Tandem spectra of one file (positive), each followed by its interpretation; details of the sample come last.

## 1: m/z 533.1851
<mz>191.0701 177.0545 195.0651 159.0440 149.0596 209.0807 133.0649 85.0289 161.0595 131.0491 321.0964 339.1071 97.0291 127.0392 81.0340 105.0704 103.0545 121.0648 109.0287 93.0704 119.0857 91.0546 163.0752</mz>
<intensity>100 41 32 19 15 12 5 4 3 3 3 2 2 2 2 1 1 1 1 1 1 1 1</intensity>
<ann>"C11H11O3+" "C10H9O3+" "C10H11O4+" "C10H7O2+" "C9H9O2+" "C11H13O4+" "C9H9O+" "C4H5O2+" "" "" "" "" "" "" "" "" "" "" "" "" "" "" ""</ann>
Interpretation: The ion is C23H33O14+. Class: Prenol lipids. RT 172 s.
Possible structures (probability): COC(=O)C1=COC(OC2OC(COC3OC(CO)C(O)C(O)C3O)C(O)C(O)C2O)C2C1C=CC2(C)O as [M+H-H2O]+ (in silico) (0.05) | COC(=O)C1=COC(OC2OC(CO)C(O)C(O)C2O)C2C1C=CC2(C)OC1OC(CO)C(O)C(O)C1O as [M+H-H2O]+ (in silico) (0.04) | COC(=O)C1=COC(OC2OC(COC(C)=O)C(O)C(O)C2O)C2C1C(OC(C)=O)CC2(C)OC(C)=O as [M+H]+ (0.03) | none of these (0.88)

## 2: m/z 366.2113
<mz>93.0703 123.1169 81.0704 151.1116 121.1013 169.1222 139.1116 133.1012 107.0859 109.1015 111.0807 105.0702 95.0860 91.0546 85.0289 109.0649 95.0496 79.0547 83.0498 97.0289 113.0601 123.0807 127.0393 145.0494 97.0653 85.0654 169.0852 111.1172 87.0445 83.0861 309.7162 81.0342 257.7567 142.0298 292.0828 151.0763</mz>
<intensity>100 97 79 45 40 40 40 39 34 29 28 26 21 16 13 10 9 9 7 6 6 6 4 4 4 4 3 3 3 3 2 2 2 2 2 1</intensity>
<ann>"C7H9+" "C9H15+" "C6H9+" "C10H15O+" "C9H13+" "C10H17O2+" "C9H15O+" "C10H13+" "C8H11+" "C8H13+" "C7H11O+" "C8H9+" "C7H11+" "C7H7+" "C4H5O2+" "" "C6H7O+" "C6H7+" "C5H7O+" "C5H5O2+" "" "C8H11O+" "C6H7O3+" "C6H9O4+" "C6H9O+" "C5H9O+" "" "" "C4H7O2+" "C6H11+" "" "C5H5O+" "" "" "" ""</ann>
Interpretation: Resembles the [M+NH4]+ spectrum of [(2S,3R,4S,5S,6R)-3,4,5-trihydroxy-6-(hydroxymethyl)oxan-2-yl] (2E,6E)-8-hydroxy-2,6-dimethylocta-2,6-dienoate (CC(=CCO)CCC=C(C)C(=O)OC1OC(CO)C(O)C(O)C1O, m/z 364.1966); the precursor differs by +H2. So [M+NH4]+ of C16H28O8. The scaffold is a hypothesis. RT 173 s.

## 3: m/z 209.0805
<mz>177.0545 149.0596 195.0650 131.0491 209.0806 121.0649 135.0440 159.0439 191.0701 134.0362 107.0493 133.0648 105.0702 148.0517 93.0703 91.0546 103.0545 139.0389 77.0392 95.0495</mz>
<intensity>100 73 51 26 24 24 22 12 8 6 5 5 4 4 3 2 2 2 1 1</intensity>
<ann>"C10H9O3+" "C9H9O2+" "C10H11O4+" "C9H7O+" "C11H13O4+ (precursor)" "C8H9O+" "C8H7O2+" "C10H7O2+" "C11H11O3+" "" "C7H7O+" "C9H9O+" "" "" "" "" "" "" "" ""</ann>
Interpretation: The ion is C11H13O4+. RT 176 s.

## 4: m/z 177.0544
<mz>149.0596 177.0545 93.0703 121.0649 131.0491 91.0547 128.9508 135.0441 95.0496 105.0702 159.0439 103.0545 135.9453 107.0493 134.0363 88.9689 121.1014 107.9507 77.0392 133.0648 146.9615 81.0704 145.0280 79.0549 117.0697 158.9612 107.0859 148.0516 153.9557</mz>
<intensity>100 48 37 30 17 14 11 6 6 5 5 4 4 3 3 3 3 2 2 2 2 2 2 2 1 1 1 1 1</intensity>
<ann>"C9H9O2+" "C10H9O3+ (precursor)" "C7H9+" "C8H9O+" "C9H7O+" "C7H7+" "" "C8H7O2+" "C6H7O+" "C8H9+" "C10H7O2+" "C8H7+" "" "" "" "" "" "" "" "" "" "" "" "" "" "" "" "" ""</ann>
Interpretation: The ion is C10H9O3+. Class: Benzofurans. RT 182 s.

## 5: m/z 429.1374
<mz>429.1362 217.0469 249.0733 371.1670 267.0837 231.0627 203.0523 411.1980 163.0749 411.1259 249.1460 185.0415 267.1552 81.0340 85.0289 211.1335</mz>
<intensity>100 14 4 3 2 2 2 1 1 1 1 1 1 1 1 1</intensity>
<ann>"C17H26NaO11+ (precursor)" "C10H10NaO4+" "C11H14NaO5+" "" "C11H16NaO6+" "C11H12NaO4+" "C6H12NaO6+" "" "C10H11O2+" "C17H24NaO10+" "C13H22NaO3+" "C6H10NaO5+" "" "C5H5O+" "C4H5O2+" ""</ann>
Interpretation: Likely formula C17H26O11 ([M+Na]+, ion C17H26NaO11+). Class: Prenol lipids. RT 192 s.
Possible structures for C17H26O11 [M+Na]+ (probability): Ipolamiide, COC(=O)C1=COC(OC2OC(CO)C(O)C(O)C2O)C2C(C)(O)CCC12O (0.15) | Shanzhiside methyl ester, COC(=O)C1=COC(OC2OC(CO)C(O)C(O)C2O)C2C1C(O)CC2(C)O (0.04) | COC(=O)C1=COC(OC2OC(CO)C(O)C(O)C2O)C2C(C)C(O)CC12O (0.04) | none of these (0.77)

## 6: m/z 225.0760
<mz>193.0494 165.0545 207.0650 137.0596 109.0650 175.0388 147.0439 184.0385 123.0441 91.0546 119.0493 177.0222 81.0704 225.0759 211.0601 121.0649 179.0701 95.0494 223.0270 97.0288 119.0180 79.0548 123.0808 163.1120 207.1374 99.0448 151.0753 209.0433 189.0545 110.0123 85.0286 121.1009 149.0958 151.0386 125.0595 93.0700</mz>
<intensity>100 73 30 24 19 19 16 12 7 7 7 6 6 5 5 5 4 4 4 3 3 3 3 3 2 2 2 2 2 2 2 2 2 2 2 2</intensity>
<ann>"C10H9O4+" "C9H9O3+" "C11H11O4+" "C8H9O2+" "C7H9O+" "C10H7O3+" "C9H7O2+" "" "C7H7O2+" "C7H7+" "C8H7O+" "" "" "C11H13O5+ (precursor)" "" "" "C10H11O3+" "" "" "" "" "C6H7+" "" "" "" "" "C9H11O2+" "" "" "" "" "" "" "" "C7H9O2+" ""</ann>
Interpretation: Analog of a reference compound (COCC(=O)c1c(O)cc(O)cc1O); mass difference +26.0157, +C2H2. Likely C11H12O5, observed as [M+H]+. The link is tentative. RT 178 s.

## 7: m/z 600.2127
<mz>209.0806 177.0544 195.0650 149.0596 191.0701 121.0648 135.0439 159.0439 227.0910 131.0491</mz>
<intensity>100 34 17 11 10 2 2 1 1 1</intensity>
<ann>"C11H13O4+" "C10H9O3+" "C10H11O4+" "C9H9O2+" "C11H11O3+" "" "" "" "" ""</ann>
Interpretation: The ion is C23H38NO17+. Class: Prenol lipids. RT 174 s.

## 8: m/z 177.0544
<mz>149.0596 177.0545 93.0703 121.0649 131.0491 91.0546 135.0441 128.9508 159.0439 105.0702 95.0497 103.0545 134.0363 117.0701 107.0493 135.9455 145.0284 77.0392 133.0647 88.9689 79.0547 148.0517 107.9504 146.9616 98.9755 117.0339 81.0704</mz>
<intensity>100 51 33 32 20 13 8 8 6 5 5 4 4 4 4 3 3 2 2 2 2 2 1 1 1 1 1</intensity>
<ann>"C9H9O2+" "C10H9O3+ (precursor)" "C7H9+" "C8H9O+" "C9H7O+" "C7H7+" "C8H7O2+" "" "C10H7O2+" "C8H9+" "C6H7O+" "C8H7+" "" "" "" "" "" "" "" "" "" "" "" "" "" "" ""</ann>
Interpretation: The ion is C10H9O3+. Class: Benzofurans. RT 177 s.

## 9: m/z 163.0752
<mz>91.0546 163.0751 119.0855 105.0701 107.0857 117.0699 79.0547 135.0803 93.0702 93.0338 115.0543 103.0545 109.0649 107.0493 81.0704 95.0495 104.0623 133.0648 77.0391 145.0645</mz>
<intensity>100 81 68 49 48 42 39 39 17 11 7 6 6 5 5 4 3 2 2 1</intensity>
<ann>"C7H7+" "C10H11O2+ (precursor)" "C9H11+" "C8H9+" "C8H11+" "C9H9+" "C6H7+" "C9H11O+" "C7H9+" "C6H5O+" "C9H7+" "C8H7+" "C7H9O+" "C7H7O+" "C6H9+" "" "" "" "" ""</ann>
Interpretation: The ion is C10H11O2+. RT 191 s.

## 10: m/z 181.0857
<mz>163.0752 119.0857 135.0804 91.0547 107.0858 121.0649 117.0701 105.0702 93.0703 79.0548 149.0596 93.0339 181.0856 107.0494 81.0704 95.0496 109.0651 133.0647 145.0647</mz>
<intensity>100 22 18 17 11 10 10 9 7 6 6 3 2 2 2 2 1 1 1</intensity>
<ann>"C10H11O2+" "C9H11+" "C9H11O+" "C7H7+" "C8H11+" "C8H9O+" "C9H9+" "C8H9+" "C7H9+" "C6H7+" "" "C6H5O+" "C10H13O3+ (precursor)" "C7H7O+" "C6H9+" "C6H7O+" "C7H9O+" "" "C10H9O+"</ann>
Interpretation: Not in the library, but it fragments like Loliolide (CC1(C)CC(O)CC2(C)OC(=O)C=C12) offset by -16.0313 = -CH4. Likely C10H12O3, observed as [M+H]+. The link is tentative. RT 182 s.

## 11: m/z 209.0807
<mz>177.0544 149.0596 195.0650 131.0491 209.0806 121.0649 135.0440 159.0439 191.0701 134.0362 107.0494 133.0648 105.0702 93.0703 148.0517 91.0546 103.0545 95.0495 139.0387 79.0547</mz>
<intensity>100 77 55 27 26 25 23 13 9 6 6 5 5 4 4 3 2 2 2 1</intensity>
<ann>"C10H9O3+" "C9H9O2+" "C10H11O4+" "C9H7O+" "C11H13O4+ (precursor)" "C8H9O+" "C8H7O2+" "C10H7O2+" "C11H11O3+" "" "C7H7O+" "C9H9O+" "C8H9+" "" "" "" "" "" "" ""</ann>
Interpretation: The ion is C11H13O4+. RT 181 s.

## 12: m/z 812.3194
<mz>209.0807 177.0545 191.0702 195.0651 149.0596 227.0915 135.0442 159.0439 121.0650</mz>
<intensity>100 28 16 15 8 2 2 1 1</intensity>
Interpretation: Unassigned. RT 171 s.

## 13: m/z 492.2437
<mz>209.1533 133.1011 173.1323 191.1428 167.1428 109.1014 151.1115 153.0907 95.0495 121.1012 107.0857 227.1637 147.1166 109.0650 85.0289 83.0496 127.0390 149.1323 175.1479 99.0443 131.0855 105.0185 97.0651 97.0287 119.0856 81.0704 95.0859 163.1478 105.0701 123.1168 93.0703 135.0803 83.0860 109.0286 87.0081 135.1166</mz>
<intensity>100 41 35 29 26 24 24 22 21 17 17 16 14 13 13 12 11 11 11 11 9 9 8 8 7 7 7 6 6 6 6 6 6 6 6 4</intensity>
<ann>"C13H21O2+" "C10H13+" "C13H17+" "C13H19O+" "C11H19O+" "C8H13+" "C10H15O+" "C9H13O2+" "C6H7O+" "C9H13+" "C8H11+" "C13H23O3+" "C11H15+" "C7H9O+" "C4H5O2+" "C5H7O+" "C6H7O3+" "C11H17+" "C13H19+" "C5H7O2+" "C10H11+" "C3H5O4+" "C6H9O+" "C5H5O2+" "C9H11+" "C6H9+" "C7H11+" "C12H19+" "C8H9+" "C9H15+" "C7H9+" "C9H11O+" "C6H11+" "C6H5O2+" "C3H3O3+" "C10H15+"</ann>
Interpretation: Likely formula C22H34O11 ([M+NH4]+, ion C22H38NO11+). RT 192 s.

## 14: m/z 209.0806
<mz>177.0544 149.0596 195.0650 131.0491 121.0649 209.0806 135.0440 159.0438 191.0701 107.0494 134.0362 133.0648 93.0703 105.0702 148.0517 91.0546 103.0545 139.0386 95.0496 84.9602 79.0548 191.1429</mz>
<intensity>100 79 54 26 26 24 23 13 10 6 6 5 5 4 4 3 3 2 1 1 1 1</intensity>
<ann>"C10H9O3+" "C9H9O2+" "C10H11O4+" "C9H7O+" "C8H9O+" "C11H13O4+ (precursor)" "C8H7O2+" "C10H7O2+" "C11H11O3+" "C7H7O+" "" "C9H9O+" "C7H9+" "C8H9+" "" "" "" "" "" "" "" ""</ann>
Interpretation: The ion is C11H13O4+. May be an in-source fragment. RT 187 s.

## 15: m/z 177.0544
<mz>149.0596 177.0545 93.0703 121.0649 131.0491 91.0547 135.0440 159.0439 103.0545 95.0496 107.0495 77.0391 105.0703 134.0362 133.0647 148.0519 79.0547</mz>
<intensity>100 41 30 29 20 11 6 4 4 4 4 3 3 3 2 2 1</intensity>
<ann>"C9H9O2+" "C10H9O3+ (precursor)" "C7H9+" "C8H9O+" "C9H7O+" "C7H7+" "C8H7O2+" "C10H7O2+" "C8H7+" "" "" "" "" "" "" "" ""</ann>
Interpretation: The ion is C10H9O3+. Class: Benzofurans. RT 171 s.

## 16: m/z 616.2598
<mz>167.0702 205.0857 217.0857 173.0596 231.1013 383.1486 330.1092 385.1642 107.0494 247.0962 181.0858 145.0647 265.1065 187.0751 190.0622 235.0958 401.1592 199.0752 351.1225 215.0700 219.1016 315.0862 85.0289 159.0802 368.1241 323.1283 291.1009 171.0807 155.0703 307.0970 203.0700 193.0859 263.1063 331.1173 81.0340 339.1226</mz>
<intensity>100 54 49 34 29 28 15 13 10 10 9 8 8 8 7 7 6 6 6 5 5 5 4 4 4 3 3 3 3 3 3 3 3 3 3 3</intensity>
<ann>"C9H11O3+" "C12H13O3+" "C13H13O3+" "C11H9O2+" "C14H15O3+" "" "C18H18O6+•" "" "C7H7O+" "C14H15O4+" "C10H13O3+" "C10H9O+" "C14H17O5+" "C12H11O2+" "" "C13H15O4+" "" "C13H11O2+" "" "C13H11O3+" "C13H15O3+" "C17H15O6+" "" "" "" "" "" "" "" "" "" "" "" "" "" ""</ann>
Interpretation: Likely formula C28H38O14 ([M+NH4]+, ion C28H42NO14+). Class: Lignan glycosides. RT 179 s.

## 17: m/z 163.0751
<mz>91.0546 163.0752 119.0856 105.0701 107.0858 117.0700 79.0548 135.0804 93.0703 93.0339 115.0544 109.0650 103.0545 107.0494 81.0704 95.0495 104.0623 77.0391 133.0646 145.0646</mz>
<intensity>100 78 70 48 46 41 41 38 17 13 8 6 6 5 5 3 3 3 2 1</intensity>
<ann>"C7H7+" "C10H11O2+ (precursor)" "C9H11+" "C8H9+" "C8H11+" "C9H9+" "C6H7+" "C9H11O+" "C7H9+" "C6H5O+" "C9H7+" "C7H9O+" "C8H7+" "C7H7O+" "C6H9+" "" "" "" "" ""</ann>
Interpretation: The ion is C10H11O2+. RT 178 s.

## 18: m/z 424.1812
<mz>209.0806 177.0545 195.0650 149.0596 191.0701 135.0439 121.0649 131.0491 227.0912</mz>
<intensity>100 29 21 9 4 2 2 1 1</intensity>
<ann>"C11H13O4+" "C10H9O3+" "C10H11O4+" "C9H9O2+" "" "" "" "" ""</ann>
Interpretation: Likely formula C17H26O11 ([M+NH4]+, ion C17H30NO11+). Class: Prenol lipids. RT 185 s.
Possible structures for C17H26O11 [M+NH4]+ (probability): Ipolamiide, COC(=O)C1=COC(OC2OC(CO)C(O)C(O)C2O)C2C(C)(O)CCC12O (0.29) | 5,9-epi-penstemoside, COC(=O)C1=COC(OC2OC(CO)C(O)C(O)C2O)C2C(C)CC(O)C12O (0.06) | Shanzhiside methyl ester, COC(=O)C1=COC(OC2OC(CO)C(O)C(O)C2O)C2C1C(O)CC2(C)O (0.06) | none of these (0.59)

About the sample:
Organism or sample type: Stachytarpheta cayennensis
Mass spectrometer: Q Exactive
Extract: methanol-water (4:1)
Method: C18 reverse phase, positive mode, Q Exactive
Material: plant
Latitude and longitude as deposited: 21.62 N, 158.01 W
Data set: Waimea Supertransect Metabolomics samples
